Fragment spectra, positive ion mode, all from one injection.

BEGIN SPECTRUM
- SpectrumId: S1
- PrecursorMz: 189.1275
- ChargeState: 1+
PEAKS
189.127   100 C13H17O+ (precursor); 171.117   51 C13H15+ loss of H2O;
156.094   31 C12H12+•; 147.080   16 C10H11O+ loss of C3H6;
145.101   12 C11H13+ loss of C2H4O; 119.086   12 C9H11+ loss of C4H6O;
133.101   11 C10H13+ loss of C3H4O; 159.116   10 C12H15+ loss of CH2O;
105.070   10 C8H9+ loss of C5H8O; 161.096   9 C11H13O+ loss of C2H4;
143.086   8 C11H11+ loss of C2H6O; 147.116   7;
161.133   5 C12H17+ loss of CO; 174.103   4;
117.070   3 C9H9+ loss of C4H8O; 119.049   3 C8H7O+ loss of C5H10;
161.060   3; 116.052   3;
174.067   2; 69.034   2 C4H5O+;
83.061   2
END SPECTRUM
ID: Composition C13H17O+; not identified further. (p = 1.00). Observed at 561 s.

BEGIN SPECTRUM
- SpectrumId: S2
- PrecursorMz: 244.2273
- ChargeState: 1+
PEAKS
62.061   100 C2H8NO+; 57.071   15 C4H9+;
227.201   10 C14H27O2+ loss of NH3; 71.086   6 C5H11+;
95.086   6 C7H11+; 85.101   4 C6H13+;
109.101   4 C8H13+; 226.216   3;
244.228   3 C14H30NO2+ (precursor)
END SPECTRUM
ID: [M+H]+ of C14H29NO2: N-lauroylethanolamine, CCCCCCCCCCCC(=O)NCCO, or an isomer much like it. Class: Organonitrogen compounds. (p = 0.93). Observed at 562 s.
Ranked candidates for C14H29NO2 [M+H]+: N-lauroylethanolamine, CCCCCCCCCCCC(=O)NCCO, p=0.93; something else, p=0.07

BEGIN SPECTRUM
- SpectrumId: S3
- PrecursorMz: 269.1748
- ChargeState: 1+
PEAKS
195.138   100 C12H19O2+ loss of C3H6O2; 109.102   28 C8H13+;
151.148   19 C11H19+; 149.133   19 C11H17+;
139.075   18 C8H11O2+; 57.071   16 C4H9+;
135.081   14 C9H11O+; 167.143   13 C11H19O+;
137.096   12 C9H13O+; 73.065   9 C4H9O+;
193.159   9 C13H21O+ loss of C2H4O3; 95.086   9 C7H11+;
191.143   9 C13H19O+ loss of C2H6O3; 125.096   7 C8H13O+;
107.086   6 C8H11+; 111.081   6 C7H11O+;
175.148   5 C13H19+ loss of C2H6O4; 83.086   4;
123.117   3; 123.081   3;
153.091   3; 237.148   3
END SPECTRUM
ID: Likely formula C15H24O4 ([M+H]+, ion C15H25O4+). (p = 0.91). Observed at 563 s.

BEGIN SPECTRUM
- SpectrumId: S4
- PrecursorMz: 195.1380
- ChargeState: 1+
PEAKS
109.102   100 C8H13+ loss of C4H6O2; 57.071   91 C4H9+;
167.070   65; 95.050   58 C6H7O+;
149.133   51 C11H17+ loss of CH2O2; 195.138   51 C12H19O2+ (precursor);
111.081   44 C7H11O+ loss of C5H8O; 167.143   42 C11H19O+ loss of CO;
95.086   38 C7H11+; 107.086   33 C8H11+ loss of C4H8O2;
125.096   25 C8H13O+ loss of C4H6O; 139.076   25 C8H11O2+ loss of C4H8;
93.070   22 C7H9+; 135.080   21 C9H11O+ loss of C3H8O;
149.060   19; 67.055   19 C5H7+;
151.148   18 C11H19+ loss of CO2; 121.101   16 C9H13+ loss of C3H6O2;
135.117   15 C10H15+ loss of C2H4O2; 153.091   11 C9H13O2+ loss of C3H6;
83.086   11 C6H11+; 123.117   11 C9H15+ loss of C3H4O2;
59.050   9 C3H7O+; 177.128   8 C12H17O+ loss of H2O;
123.081   8 C8H11O+ loss of C4H8O; 133.101   7 C10H13+ loss of C2H6O2;
81.070   7 C6H9+; 121.029   7;
180.093   7; 69.070   6 C5H9+;
139.039   6; 79.055   6 C6H7+;
111.044   6 C6H7O2+ loss of C6H12; 89.060   6;
97.065   5 C6H9O+ loss of C6H10O; 138.066   5
END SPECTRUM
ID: Composition C12H19O2+; not identified further. (p = 1.00) Possibly an in-source product of S3. Observed at 564 s.

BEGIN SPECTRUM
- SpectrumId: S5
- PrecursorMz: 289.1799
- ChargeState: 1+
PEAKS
243.174   100 C17H23O+ loss of CH2O2; 271.169   66 C18H23O2+ loss of H2O;
289.181   27 C18H25O3+ (precursor); 145.101   8 C11H13+;
201.092   6 C13H13O2+ loss of C5H12O; 229.122   5 C15H17O2+ loss of C3H8O;
229.159   5 C16H21O+ loss of C2H4O2; 173.096   5 C12H13O+;
107.086   5 C8H11+; 147.117   5 C11H15+;
228.151   5; 271.138   5;
201.127   5 C14H17O+ loss of C4H8O2; 169.102   4 C13H13+;
93.071   4; 187.112   4;
133.101   4; 81.071   4;
215.142   4; 161.132   3;
213.126   3; 197.017   3;
83.086   3; 121.101   3
END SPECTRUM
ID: Likely formula C18H24O3 ([M+H]+, ion C18H25O3+). (p = 0.92). Observed at 566 s.

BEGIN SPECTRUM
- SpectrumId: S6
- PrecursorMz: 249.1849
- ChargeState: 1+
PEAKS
249.185   100 C16H25O2+ (precursor); 213.164   59 C16H21+ loss of 2 H2O;
147.117   33 C11H15+; 231.174   32 C16H23O+ loss of H2O;
203.180   31 C15H23+ loss of CH2O2; 133.101   29 C10H13+;
107.086   29 C8H11+; 163.148   28 C12H19+ loss of C4H6O2;
69.071   28 C5H9+; 189.164   26 C14H21+ loss of C2H4O2;
173.133   24 C13H17+ loss of C3H8O2; 95.086   24 C7H11+;
59.050   21 C3H7O+; 121.101   18 C9H13+;
177.164   17 C13H21+ loss of C3H4O2; 161.133   17 C12H17+ loss of C4H8O2;
165.127   16 C11H17O+ loss of C5H8O; 171.117   15 C13H15+ loss of C3H10O2;
81.070   14 C6H9+; 207.175   13 C14H23O+ loss of C2H2O;
221.190   12; 135.117   12 C10H15+;
109.101   12 C8H13+; 93.070   12 C7H9+;
157.101   10; 119.085   10 C9H11+;
189.127   9 C13H17O+ loss of C3H8O; 149.132   9 C11H17+;
145.101   9 C11H13+; 105.070   8 C8H9+;
123.117   7 C9H15+; 55.055   6 C4H7+;
159.117   6 C12H15+ loss of C4H10O2; 83.085   6 C6H11+;
131.085   5 C10H11+; 161.096   5 C11H13O+ loss of C5H12O
END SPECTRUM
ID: Composition C16H25O2+; not identified further. (p = 1.00). Observed at 567 s.

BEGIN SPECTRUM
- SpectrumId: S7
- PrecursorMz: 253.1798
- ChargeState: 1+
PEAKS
197.117   100 C11H17O3+ loss of C4H8; 141.055   74 C7H9O3+;
57.071   42 C4H9+; 179.107   31 C11H15O2+ loss of C4H10O;
97.029   19 C5H5O2+; 123.044   16 C7H7O2+;
105.034   14 C7H5O+; 151.112   7 C10H15O+;
99.044   7 C5H7O2+; 95.050   6 C6H7O+;
253.180   4 C15H25O3+ (precursor); 137.096   3;
81.034   3
END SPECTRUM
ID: Likely formula C15H24O3 ([M+H]+, ion C15H25O3+). (p = 0.95). Observed at 570 s.
Ranked candidates for C15H24O3 [M+H]+: 5,7-ditert-butyl-8-oxabicyclo[3.2.1]octane-3,6-dione, CC(C)(C)C1C(=O)C2(C(C)(C)C)CC(=O)CC1O2, p=0.09; CC(C)(C)CC(=O)C=CC=CC(=O)OC(C)(C)C (in silico), p=0.04; something else, p=0.87

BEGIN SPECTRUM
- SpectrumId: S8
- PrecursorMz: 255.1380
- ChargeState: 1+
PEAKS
105.034   100 C7H5O+; 222.104   42 C16H14O+•;
209.133   37 C16H17+ loss of CH2O2; 237.127   25 C17H17O+ loss of H2O;
115.054   23 C9H7+; 91.055   22 C7H7+;
159.080   22 C11H11O+ loss of C6H8O; 194.109   20 C15H14+•;
255.138   17 C17H19O2+ (precursor); 227.143   13 C16H19O+ loss of CO;
131.086   10 C10H11+; 199.076   9 C13H11O2+ loss of C4H8;
163.075   8 C10H11O2+ loss of C7H8; 149.096   8 C10H13O+;
167.086   7 C13H11+ loss of C4H8O2; 135.080   7 C9H11O+;
57.070   6 C4H9+; 179.085   6 C14H11+ loss of C3H8O2;
181.101   5 C14H13+ loss of C3H6O2; 103.054   5 C8H7+;
171.080   5 C12H11O+ loss of C5H8O; 207.080   4;
81.070   3; 195.117   3;
80.948   3; 195.138   3
END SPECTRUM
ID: Composition C17H19O2+; not identified further. (p = 1.00). Observed at 572 s.

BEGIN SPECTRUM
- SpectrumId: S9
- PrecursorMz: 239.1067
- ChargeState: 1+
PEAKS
161.060   100 C10H9O2+ loss of C6H6; 239.107   64 C16H15O2+ (precursor);
221.096   21 C16H13O+ loss of H2O; 210.068   19 C14H10O2+•;
197.097   14 C14H13O+ loss of C2H2O; 224.120   12;
69.071   11 C5H9+; 95.086   10;
81.070   10 C6H9+; 167.085   9 C13H11+ loss of C3H4O2;
119.086   8 C9H11+; 55.055   7 C4H7+;
169.101   7 C13H13+ loss of C3H2O2; 206.109   7;
83.086   6; 183.080   6 C13H11O+ loss of C3H4O;
91.055   6 C7H7+; 105.034   6 C7H5O+;
93.070   6 C7H9+; 123.081   5 C8H11O+;
193.102   5 C15H13+ loss of CH2O2; 57.070   5 C4H9+;
211.112   5 C15H15O+ loss of CO; 175.148   5;
123.117   5; 133.101   4;
183.116   4; 109.102   4;
105.070   4; 179.085   4;
155.085   4; 107.086   4;
143.086   3; 83.050   3;
133.029   3; 67.055   3
END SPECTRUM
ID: Composition C16H15O2+; not identified further. (p = 1.00). Observed at 576 s.

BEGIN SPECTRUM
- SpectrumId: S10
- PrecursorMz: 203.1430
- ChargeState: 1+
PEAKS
203.143   100 C14H19O+ (precursor); 69.071   38 C5H9+;
157.101   35 C12H13+ loss of C2H6O; 119.086   26 C9H11+ loss of C5H8O;
185.133   26 C14H17+ loss of H2O; 159.117   24 C12H15+ loss of C2H4O;
95.050   21 C6H7O+; 145.101   20 C11H13+ loss of C3H6O;
143.085   19 C11H11+ loss of C3H8O; 133.065   18 C9H9O+ loss of C5H10;
105.070   18 C8H9+ loss of C6H10O; 133.101   14 C10H13+ loss of C4H6O;
107.086   13 C8H11+ loss of C6H8O; 170.109   13 C13H14+•;
131.086   12 C10H11+ loss of C4H8O; 97.065   12 C6H9O+;
95.086   11 C7H11+; 175.148   11 C13H19+ loss of CO;
161.096   11 C11H13O+ loss of C3H6; 81.071   10 C6H9+;
147.081   7 C10H11O+ loss of C4H8; 173.133   6 C13H17+ loss of CH2O;
147.117   6 C11H15+ loss of C3H4O; 93.070   6 C7H9+;
142.078   6 C11H10+•; 121.101   6 C9H13+ loss of C5H6O;
109.065   5 C7H9O+ loss of C7H10; 156.093   5 C12H12+•;
129.070   4 C10H9+ loss of C4H10O; 175.112   4 C12H15O+ loss of C2H4;
161.132   4 C12H17+ loss of C2H2O; 55.055   4 C4H7+;
83.050   3 C5H7O+; 91.055   3 C7H7+;
67.055   3 C5H7+; 79.055   3 C6H7+
END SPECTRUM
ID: Composition C14H19O+; not identified further. (p = 1.00). Observed at 581 s.

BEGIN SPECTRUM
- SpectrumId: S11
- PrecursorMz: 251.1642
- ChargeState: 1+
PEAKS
251.165   100 C15H23O3+ (precursor); 191.143   19 C13H19O+ loss of C2H4O2;
121.101   18 C9H13+; 57.071   18 C4H9+;
107.086   14 C8H11+; 95.086   13 C7H11+;
81.070   13 C6H9+; 149.023   12;
233.154   11 C15H21O2+ loss of H2O; 149.097   10 C10H13O+;
98.984   10; 195.116   9;
109.102   9 C8H13+; 123.117   8 C9H15+;
93.070   8 C7H9+; 135.117   7 C10H15+;
119.085   7 C9H11+; 83.086   7 C6H11+;
163.148   7 C12H19+ loss of C3H4O3; 191.180   6;
123.081   6 C8H11O+; 173.133   6 C13H17+ loss of C2H6O3;
187.148   6 C14H19+ loss of CH2O2 + H2O; 222.852   6;
69.071   6 C5H9+; 222.104   6;
204.929   5; 209.154   5 C13H21O2+ loss of C2H2O;
209.134   5; 55.055   5 C4H7+;
145.102   5 C11H13+; 227.946   5;
191.106   5 C12H15O2+ loss of C3H8O; 177.090   5;
133.101   4 C10H13+; 222.873   4
END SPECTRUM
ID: Composition C15H23O3+; not identified further. (p = 1.00). Observed at 581 s.

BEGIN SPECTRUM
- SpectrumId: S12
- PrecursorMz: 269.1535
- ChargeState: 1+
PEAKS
269.154   100 C18H21O2+ (precursor); 57.071   37 C4H9+;
131.049   34 C9H7O+; 195.081   31 C14H11O+ loss of C4H10O;
167.085   22 C13H11+; 213.090   18;
251.142   18; 181.085   17;
209.132   15; 227.143   14 C16H19O+ loss of C2H2O;
223.148   13; 213.112   13;
95.086   10 C7H11+; 181.101   10 C14H13+ loss of C4H8O2;
81.070   8 C6H9+; 165.091   8 C10H13O2+;
67.055   8 C5H7+; 125.023   8;
212.973   7; 241.159   7 C17H21O+ loss of CO;
109.101   7 C8H13+; 195.137   7;
71.086   6 C5H11+; 79.055   6 C6H7+;
194.109   6 C15H14+•; 199.075   6;
69.070   6 C5H9+; 157.050   5;
107.085   5 C8H11+; 121.101   5 C9H13+;
135.080   5 C9H11O+; 105.070   5 C8H9+;
117.070   5 C9H9+; 93.070   5 C7H9+;
151.147   5; 125.097   5 C8H13O+
END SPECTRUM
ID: Composition C18H21O2+; not identified further. (p = 0.92). Observed at 583 s.

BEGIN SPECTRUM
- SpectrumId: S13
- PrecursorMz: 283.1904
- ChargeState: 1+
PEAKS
195.138   100 C12H19O2+ loss of C4H8O2; 109.102   28 C8H13+;
139.075   19 C8H11O2+; 151.148   19 C11H19+;
149.133   18 C11H17+; 57.071   16 C4H9+;
135.081   14 C9H11O+; 167.143   12 C11H19O+;
137.096   10 C9H13O+; 95.086   8 C7H11+;
125.096   7 C8H13O+; 193.159   7 C13H21O+ loss of C3H6O3;
191.143   7 C13H19O+ loss of C3H8O3; 107.086   6 C8H11+;
111.081   5 C7H11O+; 87.081   5 C5H11O+;
83.086   4 C6H11+; 175.148   4 C13H19+;
153.091   4; 123.117   3;
59.050   3
END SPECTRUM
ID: Likely formula C16H26O4 ([M+H]+, ion C16H27O4+). (p = 0.95). Observed at 583 s.

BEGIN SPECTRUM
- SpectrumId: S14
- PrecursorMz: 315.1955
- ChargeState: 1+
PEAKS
187.112   100 C13H15O+; 315.195   31 C20H27O3+ (precursor);
199.112   10 C14H15O+; 213.127   7 C15H17O+;
269.190   7 C19H25O+ loss of CH2O2; 227.143   6 C16H19O+ loss of C4H8O2;
147.080   5 C10H11O+; 145.065   5 C10H9O+;
171.081   4 C12H11O+; 131.086   4 C10H11+;
209.132   4 C16H17+
END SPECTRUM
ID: [M+H]+, C20H26O3, CC(C)c1ccc2c(c1)C(=O)CC1C(C)(C(=O)O)CCCC21C, 1,4a-dimethyl-9-oxo-7-propan-2-yl-3,4,10,10a-tetrahydro-2H-phenanthrene-1-carboxylic acid [level 2]. Belongs to Lipids and lipid-like molecules / Prenol lipids. Observed at 587 s.

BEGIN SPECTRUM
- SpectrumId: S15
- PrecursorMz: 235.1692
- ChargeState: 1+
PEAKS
235.169   100 C15H23O2+ (precursor); 179.107   61 C11H15O2+ loss of C4H8;
105.034   50 C7H5O+; 128.062   34 C10H8+•;
57.071   27 C4H9+; 121.101   22 C9H13+;
95.086   22 C7H11+; 175.148   20 C13H19+ loss of C2H4O2;
105.070   19 C8H9+; 133.102   19 C10H13+;
119.086   18 C9H11+; 80.948   17;
156.057   16; 189.164   16 C14H21+ loss of CH2O2;
93.070   15 C7H9+; 107.086   14 C8H11+;
109.102   14 C8H13+; 206.981   13;
161.132   13 C12H17+ loss of C3H6O2; 135.117   13 C10H15+;
81.070   13 C6H9+; 83.086   12 C6H11+;
137.096   11 C9H13O+ loss of C6H10O; 175.112   11 C12H15O+ loss of C3H8O;
217.123   11; 69.071   10 C5H9+;
217.158   9; 147.117   9 C11H15+ loss of C4H8O2;
220.126   8; 217.196   8;
175.076   8; 85.029   8 C4H5O2+;
123.117   7 C9H15+; 151.112   7 C10H15O+ loss of C5H8O;
95.092   6; 147.080   6 C10H11O+ loss of C5H12O
END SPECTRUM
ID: Likely formula C15H22O2 ([M+H]+, ion C15H23O2+). (p = 0.93). Observed at 588 s.

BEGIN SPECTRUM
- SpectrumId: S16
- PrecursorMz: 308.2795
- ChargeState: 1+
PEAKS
89.060   100; 151.097   51 C6H15O4+;
71.086   25 C5H11+; 57.071   20 C4H9+;
85.102   19 C6H13+; 133.086   9;
117.055   5 C5H9O3+; 107.070   4 C4H11O3+;
80.948   3; 285.217   3
END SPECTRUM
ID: Likely formula C16H34O4 ([M+NH4]+, ion C16H38NO4+). Class: Organooxygen compounds. (p = 0.96). Observed at 595 s.
Ranked candidates for C16H34O4 [M+NH4]+: 2-[2-(2-decoxyethoxy)ethoxy]ethanol, CCCCCCCCCCOCCOCCOCCO, p=0.49; 2-[2-[2-(8-methylnonoxy)ethoxy]ethoxy]ethanol, CC(C)CCCCCCCOCCOCCOCCO, p=0.14; 2-[2-[2-(3-methylnonoxy)ethoxy]ethoxy]ethanol, CCCCCCC(C)CCOCCOCCOCCO, p=0.06; 2-[2-[2-(7-methylnonoxy)ethoxy]ethoxy]ethanol, CCC(C)CCCCCCOCCOCCOCCO, p=0.04; something else, p=0.27

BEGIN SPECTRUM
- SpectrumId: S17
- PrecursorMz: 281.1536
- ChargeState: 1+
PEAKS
175.075   100 C11H11O2+; 263.143   72 C19H19O+ loss of H2O;
281.154   19 C19H21O2+ (precursor); 235.112   7 C17H15O+ loss of C2H6O;
248.120   5; 133.065   4
END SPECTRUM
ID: Likely formula C19H20O2 ([M+H]+, ion C19H21O2+). (p = 0.84). Observed at 598 s.

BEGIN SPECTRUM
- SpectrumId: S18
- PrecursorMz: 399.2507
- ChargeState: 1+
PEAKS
57.071   100 C4H9+; 101.096   44 C6H13O+;
199.073   43 C6H16O5P+; 55.055   35 C4H7+;
83.086   27 C6H11+; 98.985   19 H4O4P+;
143.010   14 C2H8O5P+; 59.050   7 C3H7O+;
299.162   6 C12H28O6P+; 125.000   6 C2H6O4P+
END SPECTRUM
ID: [M+H]+, C18H39O7P, CCCCOCCOP(=O)(OCCOCCCC)OCCOCCCC, Tri(butoxyethyl)phosphate [level 2]. Belongs to Organic acids and derivatives / Organic phosphoric acids and derivatives. Observed at 603 s.

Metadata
Source given for the study: environmental samples
Instrument: Q Exactive
Sample: material: seawater dissolved organic matter (PPL extract); setting: CTD cast seawater; method: LC-MS/MS positive mode, Q Exactive
Project: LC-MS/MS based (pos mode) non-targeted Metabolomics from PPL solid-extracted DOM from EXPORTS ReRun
